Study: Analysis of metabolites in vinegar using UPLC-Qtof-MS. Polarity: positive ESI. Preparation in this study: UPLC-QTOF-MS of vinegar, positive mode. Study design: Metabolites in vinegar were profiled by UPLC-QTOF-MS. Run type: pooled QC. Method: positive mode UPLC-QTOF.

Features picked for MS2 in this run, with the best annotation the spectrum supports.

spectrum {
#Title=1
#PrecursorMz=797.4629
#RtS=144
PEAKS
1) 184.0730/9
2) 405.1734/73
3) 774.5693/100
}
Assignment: No confident match or formula.

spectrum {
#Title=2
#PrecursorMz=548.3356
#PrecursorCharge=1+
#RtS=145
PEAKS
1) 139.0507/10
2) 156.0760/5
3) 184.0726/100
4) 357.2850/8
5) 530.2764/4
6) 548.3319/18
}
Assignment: The ion is C27H51NO8P+.
Peaks:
- 548.3319 = C27H51NO8P+ precursor
- 156.0760 = C4H15NO3P+
- 139.0507 = C4H12O3P+

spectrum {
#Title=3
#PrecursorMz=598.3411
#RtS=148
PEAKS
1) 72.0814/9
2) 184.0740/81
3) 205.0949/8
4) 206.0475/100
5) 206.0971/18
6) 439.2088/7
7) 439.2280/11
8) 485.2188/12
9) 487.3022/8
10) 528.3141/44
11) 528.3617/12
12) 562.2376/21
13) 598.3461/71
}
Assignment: Unassigned.

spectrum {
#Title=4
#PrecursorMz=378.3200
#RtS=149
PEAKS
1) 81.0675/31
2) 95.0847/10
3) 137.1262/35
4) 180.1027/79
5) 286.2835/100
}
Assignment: No confident match or formula.

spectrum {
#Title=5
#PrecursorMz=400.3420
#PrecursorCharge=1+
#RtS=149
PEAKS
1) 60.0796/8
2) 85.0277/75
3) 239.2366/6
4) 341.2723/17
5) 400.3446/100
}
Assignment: The ion is C23H46NO4+. Class: Fatty Acyls.
Peaks:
- 239.2366 = C16H31O+ (C7H15NO3 lost)
- 85.0277 = C4H5O2+
- 60.0796 = C3H10N+

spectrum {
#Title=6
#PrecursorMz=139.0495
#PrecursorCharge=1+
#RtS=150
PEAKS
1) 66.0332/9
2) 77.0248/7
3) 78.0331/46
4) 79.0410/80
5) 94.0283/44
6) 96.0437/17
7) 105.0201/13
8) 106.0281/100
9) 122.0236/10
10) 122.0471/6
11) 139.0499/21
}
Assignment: Level 3: C6H6N2O2 | [M+H]+ | Nicotinamide N-oxide or isomer | NC(=O)c1ccc[n+]([O-])c1.
Peaks:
- 139.0499 = C6H7N2O2+ precursor
- 122.0236 = C6H4NO2+ (NH3 lost)
- 96.0437 = C5H6NO+ (HNCO lost)
- 94.0283 = C5H4NO+ (CH3NO lost)
- 78.0331 = C5H4N+ (CH3NO2 lost)
- 66.0332 = C4H4N+ (C2H3NO2 lost)

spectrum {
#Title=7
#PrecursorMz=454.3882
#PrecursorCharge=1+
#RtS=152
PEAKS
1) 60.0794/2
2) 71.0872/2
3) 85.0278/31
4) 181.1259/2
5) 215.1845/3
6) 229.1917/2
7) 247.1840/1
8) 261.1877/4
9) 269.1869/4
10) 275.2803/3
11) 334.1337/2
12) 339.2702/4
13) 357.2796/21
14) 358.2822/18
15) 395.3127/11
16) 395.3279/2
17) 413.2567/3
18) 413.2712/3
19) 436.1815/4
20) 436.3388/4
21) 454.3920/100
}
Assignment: [M+H]+ of CAR 20:1, C27H51NO4 (rule-based lipid annotation).
Peaks:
- 395.3127 = C24H43O4+ (C3H9N lost)
- 229.1917 = C17H25+
- 85.0278 = C4H5O2+
- 60.0794 = C3H10N+

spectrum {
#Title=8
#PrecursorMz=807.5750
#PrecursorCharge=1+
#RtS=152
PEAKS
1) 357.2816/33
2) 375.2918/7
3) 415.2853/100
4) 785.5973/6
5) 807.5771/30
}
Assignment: The ion is C48H80NaO8+. Class: Steroids and steroid derivatives.
Peaks:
- 807.5771 = C48H80NaO8+ precursor
- 415.2853 = C26H39O4+

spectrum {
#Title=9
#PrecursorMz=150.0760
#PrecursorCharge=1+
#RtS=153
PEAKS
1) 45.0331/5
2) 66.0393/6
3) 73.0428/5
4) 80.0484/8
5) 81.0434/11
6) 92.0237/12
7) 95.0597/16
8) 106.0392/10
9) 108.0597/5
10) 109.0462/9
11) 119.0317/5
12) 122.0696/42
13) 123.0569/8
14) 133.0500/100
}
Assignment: Ion C6H8N5+, likely [M+H]+ of C6H7N5; structure open.
Peaks:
- 133.0500 = C6H5N4+ (NH3 lost)
- 106.0392 = C5H4N3+ (CH4N2 lost)
- 95.0597 = C5H7N2+ (CHN3 lost)
- 92.0237 = C4H2N3+ (C2H6N2 lost)
- 81.0434 = C4H5N2+ (C2H3N3 lost)
Candidates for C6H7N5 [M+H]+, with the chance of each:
- 7-Methyladenine, Cn1cnc2ncnc(N)c21, p=0.14
- 6-amino-9-methyl-9H-purin-9-ium, CN1C=Nc2c(N)ncnc21, p=0.13
- something else, p=0.73

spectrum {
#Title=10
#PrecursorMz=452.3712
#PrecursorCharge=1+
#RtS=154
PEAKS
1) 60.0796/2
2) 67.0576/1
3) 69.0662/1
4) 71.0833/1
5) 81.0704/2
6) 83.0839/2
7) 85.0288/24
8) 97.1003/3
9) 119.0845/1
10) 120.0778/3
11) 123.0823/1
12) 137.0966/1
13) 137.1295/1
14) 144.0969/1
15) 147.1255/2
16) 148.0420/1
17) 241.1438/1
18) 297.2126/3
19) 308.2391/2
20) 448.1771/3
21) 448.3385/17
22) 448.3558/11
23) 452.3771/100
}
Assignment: Fragments are those of a acylcarnitine. Mass fits CAR 20:2, C27H49NO4, as [M+H]+.
Peaks:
- 241.1438 = C13H21O4+
- 137.0966 = C9H13O+
- 119.0845 = C9H11+
- 97.1003 = C7H13+
- 85.0288 = C4H5O2+
- 83.0839 = C6H11+
- 81.0704 = C6H9+
- 71.0833 = C5H11+
- 60.0796 = C3H10N+

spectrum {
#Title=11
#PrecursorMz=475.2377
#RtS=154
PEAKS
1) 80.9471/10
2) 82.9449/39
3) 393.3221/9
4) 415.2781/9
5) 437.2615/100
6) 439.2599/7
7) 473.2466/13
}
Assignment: Not annotated.

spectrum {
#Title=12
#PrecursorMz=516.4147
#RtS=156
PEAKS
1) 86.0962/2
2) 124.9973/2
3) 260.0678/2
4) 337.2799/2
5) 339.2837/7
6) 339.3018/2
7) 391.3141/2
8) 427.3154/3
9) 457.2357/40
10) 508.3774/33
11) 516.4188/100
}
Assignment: Unassigned.

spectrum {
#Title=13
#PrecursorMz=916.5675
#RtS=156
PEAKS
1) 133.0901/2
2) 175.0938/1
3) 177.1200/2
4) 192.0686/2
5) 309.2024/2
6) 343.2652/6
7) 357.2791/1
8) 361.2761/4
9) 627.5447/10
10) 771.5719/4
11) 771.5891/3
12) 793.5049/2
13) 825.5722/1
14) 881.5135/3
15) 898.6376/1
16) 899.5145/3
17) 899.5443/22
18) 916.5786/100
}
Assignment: Unknown.

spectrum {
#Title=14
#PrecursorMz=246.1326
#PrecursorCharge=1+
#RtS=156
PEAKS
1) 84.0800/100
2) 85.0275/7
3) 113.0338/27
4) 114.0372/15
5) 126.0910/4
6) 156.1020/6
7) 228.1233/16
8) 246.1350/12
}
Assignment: The ion is C11H20NO5+.
Peaks:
- 246.1350 = C11H20NO5+ precursor
- 228.1233 = C11H18NO4+ (H2O lost)
- 156.1020 = C8H14NO2+ (C3H6O3 lost)
- 126.0910 = C7H12NO+ (C4H8O4 lost)
- 85.0275 = C4H5O2+ (C7H15NO3 lost)
- 84.0800 = C5H10N+ (C6H10O5 lost)

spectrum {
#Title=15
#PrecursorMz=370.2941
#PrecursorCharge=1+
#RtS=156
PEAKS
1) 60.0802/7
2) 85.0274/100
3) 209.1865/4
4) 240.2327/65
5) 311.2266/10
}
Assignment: The ion is C21H40NO4+.
Peaks:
- 240.2327 = C15H30NO+ (C6H10O3 lost)
- 209.1865 = C14H25O+ (C7H15NO3 lost)
- 85.0274 = C4H5O2+
- 60.0802 = C3H10N+

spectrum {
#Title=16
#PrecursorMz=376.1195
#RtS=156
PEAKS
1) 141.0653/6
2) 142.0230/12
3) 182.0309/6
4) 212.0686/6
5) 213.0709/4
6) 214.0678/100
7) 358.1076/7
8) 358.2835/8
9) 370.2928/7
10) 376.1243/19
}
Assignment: Unassigned.

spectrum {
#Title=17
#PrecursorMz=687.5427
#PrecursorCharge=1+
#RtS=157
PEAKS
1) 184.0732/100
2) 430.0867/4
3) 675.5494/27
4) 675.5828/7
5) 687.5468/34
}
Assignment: Fragments are those of a sphingomyelin. Mass fits SM 33:2;O2, C38H75N2O6P, as [M+H]+.

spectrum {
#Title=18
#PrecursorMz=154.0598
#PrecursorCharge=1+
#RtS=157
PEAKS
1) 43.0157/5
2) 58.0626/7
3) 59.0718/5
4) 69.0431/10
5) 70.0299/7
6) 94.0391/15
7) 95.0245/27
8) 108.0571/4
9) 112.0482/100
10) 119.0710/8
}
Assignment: Ion C6H8N3O2+, likely [M+H]+ of C6H7N3O2; structure open.
Peaks:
- 112.0482 = C4H6N3O+ (C2H2O lost)
- 95.0245 = C4H3N2O+ (C2H5NO lost)
- 94.0391 = C4H4N3+ (C2H4O2 lost)
- 70.0299 = C3H4NO+ (C3H4N2O lost)
- 69.0431 = C3H5N2+ (C3H3NO2 lost)
Candidates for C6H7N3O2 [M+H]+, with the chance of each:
- N-(2-oxo-1H-pyrimidin-6-yl)acetamide, CC(=O)Nc1ccnc(=O)[nH]1, p=0.37
- something else, p=0.63

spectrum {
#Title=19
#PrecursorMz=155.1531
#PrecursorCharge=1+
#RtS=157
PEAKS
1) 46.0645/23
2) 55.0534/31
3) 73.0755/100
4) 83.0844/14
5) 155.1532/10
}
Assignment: Ion C9H19N2+, likely [M+H]+ of C9H18N2; structure open. Class: Organonitrogen compounds.
Peaks:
- 155.1532 = C9H19N2+ precursor
- 83.0844 = C6H11+ (C3H8N2 lost)
- 73.0755 = C3H9N2+ (C6H10 lost)
- 55.0534 = C4H7+ (C5H12N2 lost)
- 46.0645 = C2H8N+ (C7H11N lost)
Candidates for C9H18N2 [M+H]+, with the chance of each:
- N'-cyclohexyl-N,N-dimethylmethanimidamide, CN(C)C=NC1CCCCC1, p=0.46
- something else, p=0.54

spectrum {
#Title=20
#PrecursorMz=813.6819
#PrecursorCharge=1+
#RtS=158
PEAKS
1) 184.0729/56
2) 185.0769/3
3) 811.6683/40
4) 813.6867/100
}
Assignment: [M+H]+ of SM 42:2;O2, C47H93N2O6P (rule-based lipid annotation).
